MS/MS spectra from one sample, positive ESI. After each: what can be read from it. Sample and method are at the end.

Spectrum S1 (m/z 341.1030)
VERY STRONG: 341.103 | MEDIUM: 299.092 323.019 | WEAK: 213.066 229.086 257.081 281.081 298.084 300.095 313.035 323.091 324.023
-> Unknown. RT 193 s.

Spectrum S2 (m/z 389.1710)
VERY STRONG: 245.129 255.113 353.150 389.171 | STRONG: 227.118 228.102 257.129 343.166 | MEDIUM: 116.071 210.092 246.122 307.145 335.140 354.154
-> Ion formula C20H25N2O6+; adduct and structure open. (p = 0.99). RT 156 s.
Peak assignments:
- 116.071 C5H10NO2+
- 210.092 C14H12NO+ loss of C6H13NO5
- 227.118 C14H15N2O+ loss of C6H10O5
- 228.102 C14H14NO2+ loss of C6H11NO4
- 245.129 C14H17N2O2+ loss of C6H8O4
- 255.113 C15H15N2O2+ loss of C5H10O4
- 257.129 C15H17N2O2+ loss of C5H8O4
- 307.145 C19H19N2O2+ loss of CH6O4
- 335.140 C20H19N2O3+ loss of 3 H2O
- 343.166 C19H23N2O4+ loss of CH2O2
- 353.150 C20H21N2O4+ loss of 2 H2O
- 389.171 C20H25N2O6+ precursor

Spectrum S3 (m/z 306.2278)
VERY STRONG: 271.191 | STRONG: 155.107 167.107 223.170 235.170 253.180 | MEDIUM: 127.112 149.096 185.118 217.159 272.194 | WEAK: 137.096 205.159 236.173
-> Ion C15H32NO5+, likely [M+NH4]+ of C15H28O5; structure open. (p = 0.98). RT 199 s.
Peak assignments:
- 127.112 C8H15O+ loss of C7H17NO4
- 149.096 C10H13O+ loss of C5H19NO4
- 155.107 C9H15O2+ loss of C6H17NO3
- 167.107 C10H15O2+ loss of C5H17NO3
- 217.159 C15H21O+ loss of H11NO4
- 223.170 C14H23O2+ loss of CH9NO3
- 235.170 C15H23O2+ loss of H9NO3
- 253.180 C15H25O3+ loss of 2 H2O + NH3
- 271.191 C15H27O4+ loss of H2O + NH3

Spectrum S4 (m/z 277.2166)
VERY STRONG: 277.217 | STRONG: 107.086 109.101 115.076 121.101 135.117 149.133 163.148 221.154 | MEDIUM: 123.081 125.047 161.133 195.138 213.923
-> Ion formula C18H29O2+; adduct and structure open. (p = 1.00). RT 251 s.
Peak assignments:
- 107.086 C8H11+ loss of C10H18O2
- 109.101 C8H13+ loss of C10H16O2
- 115.076 C6H11O2+ loss of C12H18
- 121.101 C9H13+ loss of C9H16O2
- 123.081 C8H11O+ loss of C10H18O
- 135.117 C10H15+ loss of C8H14O2
- 149.133 C11H17+ loss of C7H12O2
- 161.133 C12H17+ loss of C6H12O2
- 163.148 C12H19+ loss of C6H10O2
- 195.138 C12H19O2+ loss of C6H10
- 221.154 C14H21O2+ loss of C4H8
- 277.217 C18H29O2+ precursor

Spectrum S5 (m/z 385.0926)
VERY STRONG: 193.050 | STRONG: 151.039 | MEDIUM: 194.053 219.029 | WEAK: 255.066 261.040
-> Ion formula C20H17O8+; adduct and structure open. (p = 1.00). RT 200 s.
Peak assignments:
- 151.039 C8H7O3+
- 193.050 C10H9O4+ loss of C10H8O4
- 219.029 C11H7O5+ loss of C9H10O3

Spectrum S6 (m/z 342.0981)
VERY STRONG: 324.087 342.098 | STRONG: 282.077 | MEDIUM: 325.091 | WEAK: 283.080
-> Ion formula C18H16NO6+; adduct and structure open. (p = 0.93). RT 168 s.
Peak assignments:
- 282.077 C16H12NO4+ loss of C2H4O2
- 324.087 C18H14NO5+ loss of H2O
- 342.098 C18H16NO6+ precursor

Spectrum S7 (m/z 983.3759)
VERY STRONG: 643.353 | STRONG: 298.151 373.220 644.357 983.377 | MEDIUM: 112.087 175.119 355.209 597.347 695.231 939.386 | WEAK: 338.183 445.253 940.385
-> Not annotated. RT 214 s.

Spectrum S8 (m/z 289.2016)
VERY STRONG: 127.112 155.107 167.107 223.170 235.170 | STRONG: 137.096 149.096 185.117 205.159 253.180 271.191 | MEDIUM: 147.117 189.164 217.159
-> Ion C15H29O5+, likely [M+H]+ of C15H28O5; structure open. (p = 0.94). RT 162 s.
Peak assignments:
- 127.112 C8H15O+ loss of C7H14O4
- 137.096 C9H13O+ loss of C6H16O4
- 147.117 C11H15+ loss of C4H14O5
- 149.096 C10H13O+ loss of C5H16O4
- 155.107 C9H15O2+ loss of C6H14O3
- 185.117 C10H17O3+ loss of C5H12O2
- 189.164 C14H21+ loss of CH8O5
- 205.159 C14H21O+ loss of CH8O4
- 217.159 C15H21O+ loss of H8O4
- 223.170 C14H23O2+ loss of CH6O3
- 235.170 C15H23O2+ loss of 3 H2O
- 253.180 C15H25O3+ loss of 2 H2O
- 271.191 C15H27O4+ loss of H2O

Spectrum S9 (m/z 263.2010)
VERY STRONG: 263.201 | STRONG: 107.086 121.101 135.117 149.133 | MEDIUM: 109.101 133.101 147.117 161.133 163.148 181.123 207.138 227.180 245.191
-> Ion formula C17H27O2+; adduct and structure open. (p = 1.00). RT 238 s.
Peak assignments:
- 107.086 C8H11+ loss of C9H16O2
- 109.101 C8H13+ loss of C9H14O2
- 121.101 C9H13+ loss of C8H14O2
- 133.101 C10H13+ loss of C7H14O2
- 135.117 C10H15+ loss of C7H12O2
- 147.117 C11H15+ loss of C6H12O2
- 149.133 C11H17+ loss of C6H10O2
- 161.133 C12H17+ loss of C5H10O2
- 163.148 C12H19+ loss of C5H8O2
- 181.123 C11H17O2+ loss of C6H10
- 207.138 C13H19O2+ loss of C4H8
- 227.180 C17H23+ loss of 2 H2O
- 245.191 C17H25O+ loss of H2O
- 263.201 C17H27O2+ precursor

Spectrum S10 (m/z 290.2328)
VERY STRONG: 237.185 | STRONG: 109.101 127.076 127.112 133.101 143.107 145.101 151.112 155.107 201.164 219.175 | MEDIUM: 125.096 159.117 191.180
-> Ion C15H32NO4+, likely [M+NH4]+ of C15H28O4; structure open. (p = 0.91). RT 203 s.
Peak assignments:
- 109.101 C8H13+ loss of C7H19NO4
- 125.096 C8H13O+ loss of C7H19NO3
- 127.076 C7H11O2+ loss of C8H21NO2
- 127.112 C8H15O+ loss of C7H17NO3
- 133.101 C10H13+ loss of C5H19NO4
- 143.107 C8H15O2+ loss of C7H17NO2
- 145.101 C11H13+ loss of C4H19NO4
- 151.112 C10H15O+ loss of C5H17NO3
- 155.107 C9H15O2+ loss of C6H17NO2
- 159.117 C12H15+ loss of C3H17NO4
- 191.180 C14H23+ loss of CH9NO4
- 201.164 C15H21+ loss of H11NO4
- 219.175 C15H23O+ loss of H9NO3
- 237.185 C15H25O2+ loss of 2 H2O + NH3

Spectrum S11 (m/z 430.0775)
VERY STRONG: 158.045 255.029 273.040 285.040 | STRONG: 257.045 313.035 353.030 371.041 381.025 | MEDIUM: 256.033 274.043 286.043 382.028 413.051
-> Ion C20H16NO10+, likely [M+H]+ of C20H15NO10; structure open. (p = 0.91). RT 219 s.
Peak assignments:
- 158.045 C6H8NO4+
- 257.045 C14H9O5+ loss of C6H7NO5
- 273.040 C14H9O6+ loss of C6H7NO4
- 285.040 C15H9O6+ loss of C5H7NO4
- 313.035 C16H9O7+ loss of C4H7NO3
- 371.041 C18H11O9+ loss of C2H5NO
- 413.051 C20H13O10+ loss of NH3

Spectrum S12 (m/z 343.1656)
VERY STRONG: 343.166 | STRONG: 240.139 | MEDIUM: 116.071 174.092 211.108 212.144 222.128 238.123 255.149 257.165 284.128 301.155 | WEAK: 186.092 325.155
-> Ion formula C19H23N2O4+; adduct and structure open. (p = 0.94). RT 205 s.
Peak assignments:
- 116.071 C5H10NO2+
- 174.092 C11H12NO+ loss of C8H11NO3
- 186.092 C12H12NO+ loss of C7H11NO3
- 211.108 C10H15N2O3+ loss of C9H8O
- 212.144 C15H18N+ loss of C4H5NO4
- 222.128 C16H16N+ loss of C3H7NO4
- 238.123 C16H16NO+ loss of C3H7NO3
- 240.139 C16H18NO+ loss of C3H5NO3
- 255.149 C16H19N2O+ loss of C3H4O3
- 257.165 C16H21N2O+ loss of C3H2O3
- 284.128 C17H18NO3+ loss of C2H5NO
- 301.155 C17H21N2O3+ loss of C2H2O
- 325.155 C19H21N2O3+ loss of H2O
- 343.166 C19H23N2O4+ precursor

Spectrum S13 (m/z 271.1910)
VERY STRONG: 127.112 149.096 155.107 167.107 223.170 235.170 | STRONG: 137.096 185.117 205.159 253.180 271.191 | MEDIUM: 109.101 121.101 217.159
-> Ion formula C15H27O4+; adduct and structure open. (p = 1.00). RT 198 s.
Peak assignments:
- 109.101 C8H13+ loss of C7H14O4
- 121.101 C9H13+ loss of C6H14O4
- 127.112 C8H15O+ loss of C7H12O3
- 137.096 C9H13O+ loss of C6H14O3
- 149.096 C10H13O+ loss of C5H14O3
- 155.107 C9H15O2+ loss of C6H12O2
- 167.107 C10H15O2+ loss of C5H12O2
- 185.117 C10H17O3+ loss of C5H10O
- 205.159 C14H21O+ loss of CH6O3
- 217.159 C15H21O+ loss of 3 H2O
- 223.170 C14H23O2+ loss of CH4O2
- 235.170 C15H23O2+ loss of 2 H2O
- 253.180 C15H25O3+ loss of H2O
- 271.191 C15H27O4+ precursor

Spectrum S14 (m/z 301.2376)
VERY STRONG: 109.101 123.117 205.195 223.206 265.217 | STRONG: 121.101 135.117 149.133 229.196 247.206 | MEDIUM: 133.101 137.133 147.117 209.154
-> Ion C17H33O4+, likely [M+H]+ of C17H32O4; structure open. (p = 0.91). RT 252 s.
Peak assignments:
- 109.101 C8H13+ loss of C9H20O4
- 121.101 C9H13+ loss of C8H20O4
- 123.117 C9H15+ loss of C8H18O4
- 133.101 C10H13+ loss of C7H20O4
- 135.117 C10H15+ loss of C7H18O4
- 137.133 C10H17+ loss of C7H16O4
- 147.117 C11H15+ loss of C6H18O4
- 149.133 C11H17+ loss of C6H16O4
- 205.195 C15H25+ loss of C2H8O4
- 223.206 C15H27O+ loss of C2H6O3
- 229.196 C17H25+ loss of H8O4
- 247.206 C17H27O+ loss of 3 H2O
- 265.217 C17H29O2+ loss of 2 H2O

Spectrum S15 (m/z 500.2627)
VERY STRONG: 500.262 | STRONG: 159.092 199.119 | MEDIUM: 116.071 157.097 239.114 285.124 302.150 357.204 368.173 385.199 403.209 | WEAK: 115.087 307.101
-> Ion C24H34N7O5+, likely [M+H]+ of C24H33N7O5; structure open. Likely class: Carboxylic acids and derivatives. (p = 1.00). RT 166 s.
Peak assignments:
- 115.087 C5H11N2O+
- 116.071 C5H10NO2+
- 157.097 C7H13N2O2+
- 159.092 C10H11N2+
- 199.119 C8H15N4O2+
- 239.114 C10H15N4O3+
- 285.124 C16H17N2O3+
- 302.150 C16H20N3O3+ loss of C8H14N4O2
- 357.204 C18H25N6O2+ loss of C6H9NO3
- 368.173 C19H22N5O3+ loss of C5H12N2O2
- 385.199 C19H25N6O3+ loss of C5H9NO2
- 403.209 C19H27N6O4+ loss of C5H7NO
- 500.262 C24H34N7O5+ precursor
Ranked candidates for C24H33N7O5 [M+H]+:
- CC(=O)NC(CCCNC(=N)N)C(=O)NC(Cc1c[nH]c2ccccc12)C(=O)N1CCCC1C(=O)O (in silico): 16%
- none of these: 84%

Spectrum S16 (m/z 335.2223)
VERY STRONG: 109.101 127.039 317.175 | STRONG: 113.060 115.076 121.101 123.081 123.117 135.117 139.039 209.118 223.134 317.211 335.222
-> Ion formula C20H31O4+; adduct and structure open. (p = 1.00). RT 248 s.
Peak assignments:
- 109.101 C8H13+
- 113.060 C6H9O2+
- 115.076 C6H11O2+
- 121.101 C9H13+
- 123.081 C8H11O+
- 123.117 C9H15+
- 127.039 C6H7O3+
- 135.117 C10H15+
- 139.039 C7H7O3+ loss of C13H24O
- 209.118 C12H17O3+ loss of C8H14O
- 223.134 C13H19O3+ loss of C7H12O
- 317.211 C20H29O3+ loss of H2O
- 335.222 C20H31O4+ precursor

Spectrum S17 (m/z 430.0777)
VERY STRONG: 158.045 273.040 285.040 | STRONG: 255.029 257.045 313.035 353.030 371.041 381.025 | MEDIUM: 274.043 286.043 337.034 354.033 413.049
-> Ion C20H16NO10+, likely [M+H]+ of C20H15NO10; structure open. (p = 0.91). RT 251 s.
Peak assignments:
- 158.045 C6H8NO4+
- 257.045 C14H9O5+ loss of C6H7NO5
- 273.040 C14H9O6+ loss of C6H7NO4
- 285.040 C15H9O6+ loss of C5H7NO4
- 313.035 C16H9O7+ loss of C4H7NO3
- 371.041 C18H11O9+ loss of C2H5NO
- 413.049 C20H13O10+ loss of NH3

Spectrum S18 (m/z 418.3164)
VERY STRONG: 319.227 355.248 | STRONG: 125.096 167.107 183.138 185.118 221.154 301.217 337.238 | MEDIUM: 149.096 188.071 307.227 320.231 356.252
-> Ion C22H44NO6+, likely [M+NH4]+ of C22H40O6; structure open. (p = 0.95). RT 236 s.
Peak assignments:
- 125.096 C8H13O+
- 149.096 C10H13O+
- 167.107 C10H15O2+
- 183.138 C11H19O2+
- 185.118 C10H17O3+
- 221.154 C14H21O2+ loss of C8H23NO4
- 301.217 C20H29O2+ loss of C2H15NO4
- 307.227 C19H31O3+ loss of C3H13NO3
- 319.227 C20H31O3+ loss of C2H13NO3
- 337.238 C20H33O4+ loss of C2H11NO2
- 355.248 C20H35O5+ loss of C2H9NO

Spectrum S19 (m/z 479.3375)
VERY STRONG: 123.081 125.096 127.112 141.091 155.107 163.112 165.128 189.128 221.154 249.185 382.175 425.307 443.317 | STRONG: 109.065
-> Tentative composition C28H47O6+. (p = 0.86). RT 261 s.
Peak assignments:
- 109.065 C7H9O+
- 123.081 C8H11O+
- 125.096 C8H13O+
- 127.112 C8H15O+
- 141.091 C8H13O2+
- 155.107 C9H15O2+
- 163.112 C11H15O+
- 165.128 C11H17O+
- 189.128 C13H17O+
- 221.154 C14H21O2+
- 249.185 C16H25O2+
- 425.307 C28H41O3+ loss of 3 H2O
- 443.317 C28H43O4+ loss of 2 H2O

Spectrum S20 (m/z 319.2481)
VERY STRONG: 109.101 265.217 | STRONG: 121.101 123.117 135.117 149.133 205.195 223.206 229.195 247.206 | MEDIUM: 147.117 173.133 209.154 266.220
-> Ion C17H35O5+, likely [M+H]+ of C17H34O5; structure open. (p = 1.00). RT 255 s.
Peak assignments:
- 109.101 C8H13+
- 121.101 C9H13+ loss of C8H22O5
- 123.117 C9H15+ loss of C8H20O5
- 135.117 C10H15+ loss of C7H20O5
- 147.117 C11H15+ loss of C6H20O5
- 149.133 C11H17+ loss of C6H18O5
- 173.133 C13H17+ loss of C4H18O5
- 205.195 C15H25+ loss of C2H10O5
- 223.206 C15H27O+ loss of C2H8O4
- 229.195 C17H25+ loss of H10O5
- 247.206 C17H27O+ loss of H8O4
- 265.217 C17H29O2+ loss of 3 H2O

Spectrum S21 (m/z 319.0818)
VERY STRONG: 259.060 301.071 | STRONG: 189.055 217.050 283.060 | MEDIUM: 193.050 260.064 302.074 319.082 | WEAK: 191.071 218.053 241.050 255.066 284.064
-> Ion C16H15O7+, likely [M+H]+ of C16H14O7; structure open. (p = 0.97). RT 165 s.
Peak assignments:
- 189.055 C11H9O3+ loss of C5H6O4
- 193.050 C10H9O4+ loss of C6H6O3
- 217.050 C12H9O4+ loss of C4H6O3
- 259.060 C14H11O5+ loss of C2H4O2
- 283.060 C16H11O5+ loss of 2 H2O
- 301.071 C16H13O6+ loss of H2O
- 319.082 C16H15O7+ precursor

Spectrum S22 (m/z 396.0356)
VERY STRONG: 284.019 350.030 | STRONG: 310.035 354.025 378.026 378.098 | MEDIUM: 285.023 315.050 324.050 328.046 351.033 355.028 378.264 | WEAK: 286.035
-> Ion C16H16BrFN3O3+; neutral C16H15BrFN3O3, RDBE 10; structure open. RT 232 s.
Peak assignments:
- 284.019 C11H12BrFN3+ loss of C5H4O3
- 310.035 C13H14BrFN3+ loss of C3H2O3
- 315.050 C16H16BrN2+ loss of FNO3
- 324.050 C14H16BrFN3+ loss of C2O3
- 350.030 C15H14BrFN3O+ loss of CH2O2
- 354.025 C14H14BrFN3O2+ loss of C2H2O
- 378.026 C16H14BrFN3O2+ loss of H2O

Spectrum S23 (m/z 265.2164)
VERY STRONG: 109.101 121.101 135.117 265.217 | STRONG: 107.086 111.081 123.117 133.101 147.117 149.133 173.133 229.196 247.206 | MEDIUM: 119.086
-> Ion formula C17H29O2+; adduct and structure open. (p = 1.00). RT 260 s.
Peak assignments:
- 107.086 C8H11+ loss of C9H18O2
- 109.101 C8H13+ loss of C9H16O2
- 111.081 C7H11O+ loss of C10H18O
- 119.086 C9H11+ loss of C8H18O2
- 121.101 C9H13+ loss of C8H16O2
- 123.117 C9H15+ loss of C8H14O2
- 133.101 C10H13+ loss of C7H16O2
- 135.117 C10H15+ loss of C7H14O2
- 147.117 C11H15+ loss of C6H14O2
- 149.133 C11H17+ loss of C6H12O2
- 229.196 C17H25+ loss of 2 H2O
- 247.206 C17H27O+ loss of H2O
- 265.217 C17H29O2+ precursor

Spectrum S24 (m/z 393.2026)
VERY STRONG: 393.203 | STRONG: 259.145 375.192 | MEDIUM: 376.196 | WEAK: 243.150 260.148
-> Ion C20H29N2O6+, likely [M+H]+ of C20H28N2O6; structure open. (p = 0.98). RT 234 s.
Peak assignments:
- 259.145 C15H19N2O2+ loss of C5H10O4
- 375.192 C20H27N2O5+ loss of H2O
- 393.203 C20H29N2O6+ precursor
Ranked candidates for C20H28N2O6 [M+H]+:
- Hunanamycin A, Cc1cc2c3c(c1C)C(C)(C)CCn3c(=O)c(=O)n2CC(O)C(O)C(O)CO: 49%
- Cc1cc2nc(OCC(O)C(O)C(O)CO)c(=O)n3c2c(c1C)C(C)(C)CC3: 17%
- none of these: 34%

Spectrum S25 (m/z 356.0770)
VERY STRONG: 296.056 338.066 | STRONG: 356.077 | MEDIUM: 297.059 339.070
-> Ion C18H14NO7+; neutral C18H13NO7, RDBE 13; structure open. RT 172 s.
Peak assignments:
- 296.056 C16H10NO5+ loss of C2H4O2
- 338.066 C18H12NO6+ loss of H2O
- 356.077 C18H14NO7+ precursor

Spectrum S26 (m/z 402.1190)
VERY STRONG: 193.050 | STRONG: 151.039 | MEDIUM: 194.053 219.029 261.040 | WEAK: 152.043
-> Ion formula C20H20NO8+; adduct and structure open. Likely class: Benzene and substituted derivatives. (p = 0.99). RT 201 s.
Peak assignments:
- 151.039 C8H7O3+
- 193.050 C10H9O4+
- 219.029 C11H7O5+ loss of C9H13NO3
- 261.040 C13H9O6+ loss of C7H11NO2

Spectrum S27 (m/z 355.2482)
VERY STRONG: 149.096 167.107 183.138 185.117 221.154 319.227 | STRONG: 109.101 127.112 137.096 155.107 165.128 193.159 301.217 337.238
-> Ion formula C20H35O5+; adduct and structure open. (p = 0.94). RT 244 s.
Peak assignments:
- 109.101 C8H13+
- 127.112 C8H15O+
- 137.096 C9H13O+
- 149.096 C10H13O+
- 155.107 C9H15O2+
- 165.128 C11H17O+ loss of C9H18O4
- 167.107 C10H15O2+ loss of C10H20O3
- 183.138 C11H19O2+ loss of C9H16O3
- 185.117 C10H17O3+ loss of C10H18O2
- 193.159 C13H21O+ loss of C7H14O4
- 221.154 C14H21O2+ loss of C6H14O3
- 301.217 C20H29O2+ loss of 3 H2O
- 319.227 C20H31O3+ loss of 2 H2O
- 337.238 C20H33O4+ loss of H2O

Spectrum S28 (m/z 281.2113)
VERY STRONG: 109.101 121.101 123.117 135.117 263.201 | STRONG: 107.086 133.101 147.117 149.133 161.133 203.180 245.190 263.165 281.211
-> Ion formula C17H29O3+; adduct and structure open. (p = 0.99). RT 257 s.
Peak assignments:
- 107.086 C8H11+ loss of C9H18O3
- 109.101 C8H13+ loss of C9H16O3
- 121.101 C9H13+ loss of C8H16O3
- 123.117 C9H15+ loss of C8H14O3
- 133.101 C10H13+ loss of C7H16O3
- 135.117 C10H15+ loss of C7H14O3
- 147.117 C11H15+ loss of C6H14O3
- 149.133 C11H17+ loss of C6H12O3
- 161.133 C12H17+ loss of C5H12O3
- 203.180 C15H23+ loss of C2H6O3
- 245.190 C17H25O+ loss of 2 H2O
- 263.201 C17H27O2+ loss of H2O
- 281.211 C17H29O3+ precursor

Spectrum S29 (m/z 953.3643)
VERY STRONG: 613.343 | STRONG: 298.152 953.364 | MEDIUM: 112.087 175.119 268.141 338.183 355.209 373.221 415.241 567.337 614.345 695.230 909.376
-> Unassigned. RT 213 s.

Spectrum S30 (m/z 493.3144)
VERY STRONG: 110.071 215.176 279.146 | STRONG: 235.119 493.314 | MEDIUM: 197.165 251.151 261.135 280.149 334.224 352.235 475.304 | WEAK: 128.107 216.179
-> Ion C24H41N6O5+, likely [M+H]+ of C24H40N6O5; structure open. (p = 0.97). RT 154 s.
Peak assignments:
- 110.071 C5H8N3+
- 197.165 C11H21N2O+
- 215.176 C11H23N2O2+
- 235.119 C11H15N4O2+
- 251.151 C12H19N4O2+
- 261.135 C13H17N4O2+
- 279.146 C13H19N4O3+
- 334.224 C17H28N5O2+ loss of C7H13NO3
- 352.235 C17H30N5O3+ loss of C7H11NO2
- 475.304 C24H39N6O4+ loss of H2O
- 493.314 C24H41N6O5+ precursor

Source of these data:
Source: Streptomyces sp.
Mass spectrometer: Q Exactive
Sample metadata: extract: methanol; medium: ISP-2 agar; time: 14 days; material: culture extract; method: C18 reversed phase, positive mode DDA, Q Exactive
Study: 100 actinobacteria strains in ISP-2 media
